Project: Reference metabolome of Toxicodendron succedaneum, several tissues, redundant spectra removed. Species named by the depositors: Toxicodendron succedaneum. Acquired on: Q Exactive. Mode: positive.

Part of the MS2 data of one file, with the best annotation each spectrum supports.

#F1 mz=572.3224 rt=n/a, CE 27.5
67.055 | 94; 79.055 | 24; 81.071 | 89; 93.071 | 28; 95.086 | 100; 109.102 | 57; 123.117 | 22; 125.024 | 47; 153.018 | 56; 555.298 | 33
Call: Likely formula C32H42O8 ([M+NH4]+, ion C32H46NO8+). Estimated probability 0.91.
Annotated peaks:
555.298 = C32H43O8+ loss of NH3
153.018 = C7H5O4+
125.024 = C6H5O3+
123.117 = C9H15+
109.102 = C8H13+
95.086 = C7H11+
93.071 = C7H9+
81.071 = C6H9+
79.055 = C6H7+
67.055 = C5H7+

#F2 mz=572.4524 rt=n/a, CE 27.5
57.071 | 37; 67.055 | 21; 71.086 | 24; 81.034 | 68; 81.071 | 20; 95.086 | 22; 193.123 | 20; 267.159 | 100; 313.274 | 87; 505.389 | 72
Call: Likely formula C32H58O7 ([M+NH4]+, ion C32H62NO7+). Estimated probability 0.99.
Annotated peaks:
505.389 = C31H53O5+ loss of CH9NO2
313.274 = C19H37O3+
267.159 = C15H23O4+
193.123 = C12H17O2+
95.086 = C7H11+
81.071 = C6H9+
81.034 = C5H5O+
71.086 = C5H11+
67.055 = C5H7+
57.071 = C4H9+

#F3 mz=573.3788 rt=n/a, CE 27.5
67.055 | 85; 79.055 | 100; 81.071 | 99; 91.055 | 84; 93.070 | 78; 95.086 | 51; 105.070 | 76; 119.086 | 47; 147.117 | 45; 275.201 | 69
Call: Ion formula C34H53O7+; adduct and structure open. Estimated probability 0.95.
Annotated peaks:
275.201 = C18H27O2+
147.117 = C11H15+
119.086 = C9H11+
105.070 = C8H9+
95.086 = C7H11+
93.070 = C7H9+
91.055 = C7H7+
81.071 = C6H9+
79.055 = C6H7+
67.055 = C5H7+

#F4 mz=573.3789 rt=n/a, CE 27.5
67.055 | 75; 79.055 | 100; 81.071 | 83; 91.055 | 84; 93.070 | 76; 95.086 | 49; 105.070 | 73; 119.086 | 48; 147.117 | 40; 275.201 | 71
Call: Ion formula C34H53O7+; adduct and structure open. Estimated probability 0.95.
Annotated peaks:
275.201 = C18H27O2+
147.117 = C11H15+
119.086 = C9H11+
105.070 = C8H9+
95.086 = C7H11+
93.070 = C7H9+
91.055 = C7H7+
81.071 = C6H9+
79.055 = C6H7+
67.055 = C5H7+

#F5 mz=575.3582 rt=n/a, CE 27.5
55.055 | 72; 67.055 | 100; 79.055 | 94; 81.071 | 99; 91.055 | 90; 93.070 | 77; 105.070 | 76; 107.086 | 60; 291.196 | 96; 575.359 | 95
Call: Ion formula C33H51O8+; adduct and structure open. Estimated probability 0.93.
Annotated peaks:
575.359 = precursor
291.196 = C18H27O3+
107.086 = C8H11+
105.070 = C8H9+
93.070 = C7H9+
91.055 = C7H7+
81.071 = C6H9+
79.055 = C6H7+
67.055 = C5H7+
55.055 = C4H7+

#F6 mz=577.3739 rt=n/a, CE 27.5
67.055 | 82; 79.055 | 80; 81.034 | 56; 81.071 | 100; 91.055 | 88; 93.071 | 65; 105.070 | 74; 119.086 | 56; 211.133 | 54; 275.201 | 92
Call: Ion formula C33H53O8+; adduct and structure open. Estimated probability 0.96.
Annotated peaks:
275.201 = C18H27O2+
211.133 = C12H19O3+
119.086 = C9H11+
105.070 = C8H9+
93.071 = C7H9+
91.055 = C7H7+
81.071 = C6H9+
81.034 = C5H5O+
79.055 = C6H7+
67.055 = C5H7+

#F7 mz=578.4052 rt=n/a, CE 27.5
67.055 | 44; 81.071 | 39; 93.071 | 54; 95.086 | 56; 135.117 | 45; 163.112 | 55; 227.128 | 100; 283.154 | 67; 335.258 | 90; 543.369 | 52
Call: Likely formula C33H52O7 ([M+NH4]+, ion C33H56NO7+). Estimated probability 0.98.
Annotated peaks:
543.369 = C33H51O6+ loss of H2O + NH3
335.258 = C21H35O3+
283.154 = C15H23O5+
227.128 = C12H19O4+
163.112 = C11H15O+
135.117 = C10H15+
95.086 = C7H11+
93.071 = C7H9+
81.071 = C6H9+
67.055 = C5H7+

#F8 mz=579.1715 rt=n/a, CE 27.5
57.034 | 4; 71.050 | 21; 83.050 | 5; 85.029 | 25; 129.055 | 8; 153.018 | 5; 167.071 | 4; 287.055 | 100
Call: Neutral formula C27H30O14 ([M+H]+); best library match Kaempferitrin, SMILES CC1OC(Oc2cc(O)c3c(=O)c(OC4OC(C)C(O)C(O)C4O)c(-c4ccc(O)cc4)oc3c2)C(O)C(O)C1O. No standard was run, so an isomer is possible.
Annotated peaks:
287.055 = C15H11O6+
153.018 = C7H5O4+
85.029 = C4H5O2+
83.050 = C5H7O+
71.050 = C4H7O+
57.034 = C3H5O+

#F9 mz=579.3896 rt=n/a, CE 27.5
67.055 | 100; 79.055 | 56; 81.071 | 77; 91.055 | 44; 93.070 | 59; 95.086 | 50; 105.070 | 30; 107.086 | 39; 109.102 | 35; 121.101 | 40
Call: Ion formula C33H55O8+; adduct and structure open. Estimated probability 0.97.
Annotated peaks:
121.101 = C9H13+
109.102 = C8H13+
107.086 = C8H11+
105.070 = C8H9+
95.086 = C7H11+
93.070 = C7H9+
91.055 = C7H7+
81.071 = C6H9+
79.055 = C6H7+
67.055 = C5H7+

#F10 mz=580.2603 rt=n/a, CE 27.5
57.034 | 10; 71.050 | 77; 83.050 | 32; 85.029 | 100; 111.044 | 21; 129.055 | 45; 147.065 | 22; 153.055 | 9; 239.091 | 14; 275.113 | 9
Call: Likely formula C25H38O14 ([M+NH4]+, ion C25H42NO14+). Estimated probability 0.99.
Annotated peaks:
275.113 = C12H19O7+
239.091 = C12H15O5+
153.055 = C8H9O3+
147.065 = C6H11O4+
129.055 = C6H9O3+
111.044 = C6H7O2+
85.029 = C4H5O2+
83.050 = C5H7O+
71.050 = C4H7O+
57.034 = C3H5O+

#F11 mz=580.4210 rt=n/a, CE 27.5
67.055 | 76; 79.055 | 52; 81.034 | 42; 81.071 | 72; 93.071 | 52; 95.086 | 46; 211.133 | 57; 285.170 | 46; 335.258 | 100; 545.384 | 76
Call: Likely formula C33H54O7 ([M+NH4]+, ion C33H58NO7+). Estimated probability 0.99.
Annotated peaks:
545.384 = C33H53O6+ loss of H2O + NH3
335.258 = C21H35O3+
285.170 = C15H25O5+
211.133 = C12H19O3+
95.086 = C7H11+
93.071 = C7H9+
81.071 = C6H9+
81.034 = C5H5O+
79.055 = C6H7+
67.055 = C5H7+

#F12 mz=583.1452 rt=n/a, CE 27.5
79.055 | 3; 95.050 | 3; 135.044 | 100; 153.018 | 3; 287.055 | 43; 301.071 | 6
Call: Ion formula C29H27O13+; adduct and structure open. Estimated probability 0.99.
Annotated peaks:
301.071 = C16H13O6+
287.055 = C15H11O6+
135.044 = C8H7O2+

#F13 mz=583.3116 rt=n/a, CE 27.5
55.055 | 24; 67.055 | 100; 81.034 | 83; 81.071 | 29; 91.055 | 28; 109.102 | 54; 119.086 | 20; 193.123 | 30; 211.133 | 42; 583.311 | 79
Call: Ion formula C30H47O11+; adduct and structure open. Estimated probability 0.99.
Annotated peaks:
583.311 = precursor
211.133 = C12H19O3+
193.123 = C12H17O2+
119.086 = C9H11+
109.102 = C8H13+
91.055 = C7H7+
81.071 = C6H9+
81.034 = C5H5O+
67.055 = C5H7+
55.055 = C4H7+

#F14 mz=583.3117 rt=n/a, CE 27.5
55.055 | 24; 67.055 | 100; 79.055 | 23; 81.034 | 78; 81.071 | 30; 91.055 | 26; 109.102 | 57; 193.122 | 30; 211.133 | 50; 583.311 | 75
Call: Ion formula C30H47O11+; adduct and structure open. Estimated probability 0.99.
Annotated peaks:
583.311 = precursor
211.133 = C12H19O3+
193.122 = C12H17O2+
109.102 = C8H13+
91.055 = C7H7+
81.071 = C6H9+
81.034 = C5H5O+
79.055 = C6H7+
67.055 = C5H7+
55.055 = C4H7+

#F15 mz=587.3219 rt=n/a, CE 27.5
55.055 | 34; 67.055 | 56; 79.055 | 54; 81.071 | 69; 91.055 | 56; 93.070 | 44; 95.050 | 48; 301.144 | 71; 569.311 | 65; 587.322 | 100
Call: Ion formula C33H47O9+; adduct and structure open. Estimated probability 0.98.
Annotated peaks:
587.322 = precursor
569.311 = C33H45O8+ loss of H2O
301.144 = C18H21O4+
95.050 = C6H7O+
93.070 = C7H9+
91.055 = C7H7+
81.071 = C6H9+
79.055 = C6H7+
67.055 = C5H7+
55.055 = C4H7+

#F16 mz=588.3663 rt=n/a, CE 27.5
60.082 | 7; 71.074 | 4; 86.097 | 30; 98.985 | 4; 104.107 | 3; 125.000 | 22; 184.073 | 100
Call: [M+H]+ of PC 22:3, C30H54NO8P. Estimated probability 0.93.
Annotated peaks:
184.073 = C5H15NO4P+
125.000 = C2H6O4P+
86.097 = C5H12N+
60.082 = C3H10N+

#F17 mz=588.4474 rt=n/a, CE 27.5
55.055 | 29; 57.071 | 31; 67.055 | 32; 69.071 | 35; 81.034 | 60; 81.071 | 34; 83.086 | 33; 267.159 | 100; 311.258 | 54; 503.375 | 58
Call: Likely formula C32H58O8 ([M+NH4]+, ion C32H62NO8+). Estimated probability 0.91.
Annotated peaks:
503.375 = C31H51O5+ loss of CH11NO3
311.258 = C19H35O3+
267.159 = C15H23O4+
83.086 = C6H11+
81.071 = C6H9+
81.034 = C5H5O+
69.071 = C5H9+
67.055 = C5H7+
57.071 = C4H9+
55.055 = C4H7+

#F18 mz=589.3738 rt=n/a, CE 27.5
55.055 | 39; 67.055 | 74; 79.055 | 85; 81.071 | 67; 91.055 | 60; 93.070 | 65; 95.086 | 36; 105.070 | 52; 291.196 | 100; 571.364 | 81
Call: Ion formula C34H53O8+; adduct and structure open. Estimated probability 0.95.
Annotated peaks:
571.364 = C34H51O7+ loss of H2O
291.196 = C18H27O3+
105.070 = C8H9+
95.086 = C7H11+
93.070 = C7H9+
91.055 = C7H7+
81.071 = C6H9+
79.055 = C6H7+
67.055 = C5H7+
55.055 = C4H7+

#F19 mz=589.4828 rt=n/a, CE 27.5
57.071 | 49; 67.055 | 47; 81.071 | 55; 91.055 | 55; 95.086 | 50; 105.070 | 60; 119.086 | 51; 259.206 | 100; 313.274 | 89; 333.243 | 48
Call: Likely formula C37H64O5 ([M+H]+, ion C37H65O5+). Estimated probability 0.91.
Annotated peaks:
333.243 = C21H33O3+
313.274 = C19H37O3+
259.206 = C18H27O+
119.086 = C9H11+
105.070 = C8H9+
95.086 = C7H11+
91.055 = C7H7+
81.071 = C6H9+
67.055 = C5H7+
57.071 = C4H9+

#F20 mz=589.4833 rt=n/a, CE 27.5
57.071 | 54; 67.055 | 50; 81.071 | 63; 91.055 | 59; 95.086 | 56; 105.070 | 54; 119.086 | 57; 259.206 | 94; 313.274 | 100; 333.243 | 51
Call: Likely formula C37H64O5 ([M+H]+, ion C37H65O5+). Likely class: Glycerolipids. Estimated probability 0.91.
Annotated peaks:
333.243 = C21H33O3+
313.274 = C19H37O3+
259.206 = C18H27O+
119.086 = C9H11+
105.070 = C8H9+
95.086 = C7H11+
91.055 = C7H7+
81.071 = C6H9+
67.055 = C5H7+
57.071 = C4H9+

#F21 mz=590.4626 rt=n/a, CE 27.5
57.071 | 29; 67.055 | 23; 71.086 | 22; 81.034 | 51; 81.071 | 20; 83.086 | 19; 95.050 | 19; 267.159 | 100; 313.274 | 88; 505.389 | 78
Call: Likely formula C32H60O8 ([M+NH4]+, ion C32H64NO8+). Estimated probability 0.93.
Annotated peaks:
505.389 = C31H53O5+ loss of CH11NO3
313.274 = C19H37O3+
267.159 = C15H23O4+
95.050 = C6H7O+
83.086 = C6H11+
81.071 = C6H9+
81.034 = C5H5O+
71.086 = C5H11+
67.055 = C5H7+
57.071 = C4H9+

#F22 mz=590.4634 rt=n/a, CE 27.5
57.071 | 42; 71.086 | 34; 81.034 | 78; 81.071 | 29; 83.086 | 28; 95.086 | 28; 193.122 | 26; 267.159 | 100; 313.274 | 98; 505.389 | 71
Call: Likely formula C32H60O8 ([M+NH4]+, ion C32H64NO8+). Estimated probability 0.93.
Annotated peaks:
505.389 = C31H53O5+ loss of CH11NO3
313.274 = C19H37O3+
267.159 = C15H23O4+
193.122 = C12H17O2+
95.086 = C7H11+
83.086 = C6H11+
81.071 = C6H9+
81.034 = C5H5O+
71.086 = C5H11+
57.071 = C4H9+

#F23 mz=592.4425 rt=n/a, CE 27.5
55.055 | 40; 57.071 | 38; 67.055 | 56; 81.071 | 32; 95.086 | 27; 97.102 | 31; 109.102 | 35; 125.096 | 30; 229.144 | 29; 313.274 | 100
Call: Likely formula C31H58O9 ([M+NH4]+, ion C31H62NO9+). Estimated probability 0.96.
Annotated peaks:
313.274 = C19H37O3+
229.144 = C12H21O4+
125.096 = C8H13O+
109.102 = C8H13+
97.102 = C7H13+
95.086 = C7H11+
81.071 = C6H9+
67.055 = C5H7+
57.071 = C4H9+
55.055 = C4H7+

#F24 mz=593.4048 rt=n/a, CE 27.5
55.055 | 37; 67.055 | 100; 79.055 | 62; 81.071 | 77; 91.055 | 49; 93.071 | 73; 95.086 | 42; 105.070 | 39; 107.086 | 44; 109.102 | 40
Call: Ion formula C34H57O8+; adduct and structure open. Estimated probability 0.94.
Annotated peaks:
109.102 = C8H13+
107.086 = C8H11+
105.070 = C8H9+
95.086 = C7H11+
93.071 = C7H9+
91.055 = C7H7+
81.071 = C6H9+
79.055 = C6H7+
67.055 = C5H7+
55.055 = C4H7+

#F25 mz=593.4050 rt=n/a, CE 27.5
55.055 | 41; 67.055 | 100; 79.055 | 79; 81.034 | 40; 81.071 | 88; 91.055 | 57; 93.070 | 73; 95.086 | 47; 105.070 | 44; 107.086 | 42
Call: Ion formula C34H57O8+; adduct and structure open. Estimated probability 0.94.
Annotated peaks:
107.086 = C8H11+
105.070 = C8H9+
95.086 = C7H11+
93.070 = C7H9+
91.055 = C7H7+
81.071 = C6H9+
81.034 = C5H5O+
79.055 = C6H7+
67.055 = C5H7+
55.055 = C4H7+

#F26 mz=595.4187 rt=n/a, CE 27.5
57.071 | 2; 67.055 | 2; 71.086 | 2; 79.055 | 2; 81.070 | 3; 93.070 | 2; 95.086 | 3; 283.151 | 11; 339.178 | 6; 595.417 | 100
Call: Likely formula C32H60O8 ([M+Na]+, ion C32H60NaO8+). Likely class: Glycerolipids. Estimated probability 0.96.
Annotated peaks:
595.417 = precursor
339.178 = C16H28NaO6+
283.151 = C13H24NaO5+
95.086 = C7H11+
93.070 = C7H9+
81.070 = C6H9+
79.055 = C6H7+
71.086 = C5H11+
67.055 = C5H7+
57.071 = C4H9+

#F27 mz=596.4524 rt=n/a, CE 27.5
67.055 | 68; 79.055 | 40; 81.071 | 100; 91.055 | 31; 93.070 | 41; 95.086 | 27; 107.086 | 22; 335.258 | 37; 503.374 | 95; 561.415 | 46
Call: Likely formula C34H58O7 ([M+NH4]+, ion C34H62NO7+). Estimated probability 0.91.
Annotated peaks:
561.415 = C34H57O6+ loss of H2O + NH3
503.374 = C31H51O5+ loss of C3H11NO2
335.258 = C21H35O3+
107.086 = C8H11+
95.086 = C7H11+
93.070 = C7H9+
91.055 = C7H7+
81.071 = C6H9+
79.055 = C6H7+
67.055 = C5H7+

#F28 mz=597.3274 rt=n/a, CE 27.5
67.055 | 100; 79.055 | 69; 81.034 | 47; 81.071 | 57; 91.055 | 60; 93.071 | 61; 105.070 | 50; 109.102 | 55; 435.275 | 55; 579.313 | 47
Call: Ion formula C31H49O11+; adduct and structure open. Estimated probability 0.91.
Annotated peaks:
435.275 = C25H39O6+ loss of C6H10O5
109.102 = C8H13+
105.070 = C8H9+
93.071 = C7H9+
91.055 = C7H7+
81.071 = C6H9+
81.034 = C5H5O+
79.055 = C6H7+
67.055 = C5H7+

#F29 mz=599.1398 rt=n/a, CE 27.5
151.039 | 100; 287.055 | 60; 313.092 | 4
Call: Ion formula C29H27O14+; adduct and structure open. Estimated probability 0.99.
Annotated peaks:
313.092 = C14H17O8+
287.055 = C15H11O6+
151.039 = C8H7O3+

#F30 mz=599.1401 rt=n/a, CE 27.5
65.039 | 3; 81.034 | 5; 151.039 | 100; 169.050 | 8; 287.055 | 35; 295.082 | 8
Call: Ion formula C29H27O14+; adduct and structure open. Estimated probability 0.99.
Annotated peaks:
295.082 = C14H15O7+
287.055 = C15H11O6+
169.050 = C8H9O4+
151.039 = C8H7O3+
81.034 = C5H5O+

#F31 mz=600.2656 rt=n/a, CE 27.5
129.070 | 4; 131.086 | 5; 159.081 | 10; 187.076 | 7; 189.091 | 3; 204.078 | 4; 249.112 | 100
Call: Likely formula C28H38O13 ([M+NH4]+, ion C28H42NO13+). Estimated probability 1.00.
Annotated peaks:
249.112 = C14H17O4+
187.076 = C12H11O2+
159.081 = C11H11O+
131.086 = C10H11+
129.070 = C10H9+
Ranked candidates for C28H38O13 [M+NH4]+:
Lyoniresinol 9'-glucoside, COc1cc(C2c3c(cc(OC)c(O)c3OC)CC(CO)C2COC2OC(CO)C(O)C(O)C2O)cc(OC)c1O (0.26)
Lyoniresinol 9-glucoside, COc1cc(C2c3c(cc(OC)c(O)c3OC)CC(COC3OC(CO)C(O)C(O)C3O)C2CO)cc(OC)c1O (0.07)
other (0.67)

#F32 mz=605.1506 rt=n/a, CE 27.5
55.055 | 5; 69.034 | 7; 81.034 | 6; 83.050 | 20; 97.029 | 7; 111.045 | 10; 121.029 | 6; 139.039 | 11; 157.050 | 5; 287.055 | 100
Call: Ion formula C28H29O15+; adduct and structure open. Estimated probability 0.99.
Annotated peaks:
287.055 = C15H11O6+
157.050 = C7H9O4+
139.039 = C7H7O3+
121.029 = C7H5O2+
111.045 = C6H7O2+
97.029 = C5H5O2+
83.050 = C5H7O+
81.034 = C5H5O+
69.034 = C4H5O+
55.055 = C4H7+

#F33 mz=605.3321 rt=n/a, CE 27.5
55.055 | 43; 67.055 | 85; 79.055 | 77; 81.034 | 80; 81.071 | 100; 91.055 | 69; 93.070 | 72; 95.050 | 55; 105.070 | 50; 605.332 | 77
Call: Ion formula C33H49O10+; adduct and structure open. Estimated probability 0.96.
Annotated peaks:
605.332 = precursor
105.070 = C8H9+
95.050 = C6H7O+
93.070 = C7H9+
91.055 = C7H7+
81.071 = C6H9+
81.034 = C5H5O+
79.055 = C6H7+
67.055 = C5H7+
55.055 = C4H7+

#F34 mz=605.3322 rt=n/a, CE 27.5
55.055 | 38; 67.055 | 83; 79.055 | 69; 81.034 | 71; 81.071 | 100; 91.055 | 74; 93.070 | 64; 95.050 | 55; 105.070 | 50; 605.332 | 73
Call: Ion formula C33H49O10+; adduct and structure open. Estimated probability 0.96.
Annotated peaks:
605.332 = precursor
105.070 = C8H9+
95.050 = C6H7O+
93.070 = C7H9+
91.055 = C7H7+
81.071 = C6H9+
81.034 = C5H5O+
79.055 = C6H7+
67.055 = C5H7+
55.055 = C4H7+

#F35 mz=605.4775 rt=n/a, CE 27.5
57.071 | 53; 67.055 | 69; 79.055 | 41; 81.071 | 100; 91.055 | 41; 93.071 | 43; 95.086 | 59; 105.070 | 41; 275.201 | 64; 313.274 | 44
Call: Ion formula C37H65O6+; adduct and structure open. Estimated probability 0.94.
Annotated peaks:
313.274 = C19H37O3+
275.201 = C18H27O2+
105.070 = C8H9+
95.086 = C7H11+
93.071 = C7H9+
91.055 = C7H7+
81.071 = C6H9+
79.055 = C6H7+
67.055 = C5H7+
57.071 = C4H9+

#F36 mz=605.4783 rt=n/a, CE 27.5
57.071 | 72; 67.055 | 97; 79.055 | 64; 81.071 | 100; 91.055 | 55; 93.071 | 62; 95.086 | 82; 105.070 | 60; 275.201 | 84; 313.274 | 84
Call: Ion formula C37H65O6+; adduct and structure open. Estimated probability 0.94.
Annotated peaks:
313.274 = C19H37O3+
275.201 = C18H27O2+
105.070 = C8H9+
95.086 = C7H11+
93.071 = C7H9+
91.055 = C7H7+
81.071 = C6H9+
79.055 = C6H7+
67.055 = C5H7+
57.071 = C4H9+

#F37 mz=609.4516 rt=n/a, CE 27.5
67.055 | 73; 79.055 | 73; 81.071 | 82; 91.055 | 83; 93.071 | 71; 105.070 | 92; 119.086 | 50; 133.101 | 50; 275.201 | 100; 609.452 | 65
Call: Ion formula C39H61O5+; adduct and structure open. Estimated probability 0.93.
Annotated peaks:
609.452 = precursor
275.201 = C18H27O2+
133.101 = C10H13+
119.086 = C9H11+
105.070 = C8H9+
93.071 = C7H9+
91.055 = C7H7+
81.071 = C6H9+
79.055 = C6H7+
67.055 = C5H7+

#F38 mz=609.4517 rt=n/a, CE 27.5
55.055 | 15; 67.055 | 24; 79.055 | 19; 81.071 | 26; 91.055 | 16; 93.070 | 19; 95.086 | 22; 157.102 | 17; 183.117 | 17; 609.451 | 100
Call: Ion formula C39H61O5+; adduct and structure open. Estimated probability 0.95.
Annotated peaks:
609.451 = precursor
183.117 = C14H15+
157.102 = C12H13+
95.086 = C7H11+
93.070 = C7H9+
91.055 = C7H7+
81.071 = C6H9+
79.055 = C6H7+
67.055 = C5H7+
55.055 = C4H7+
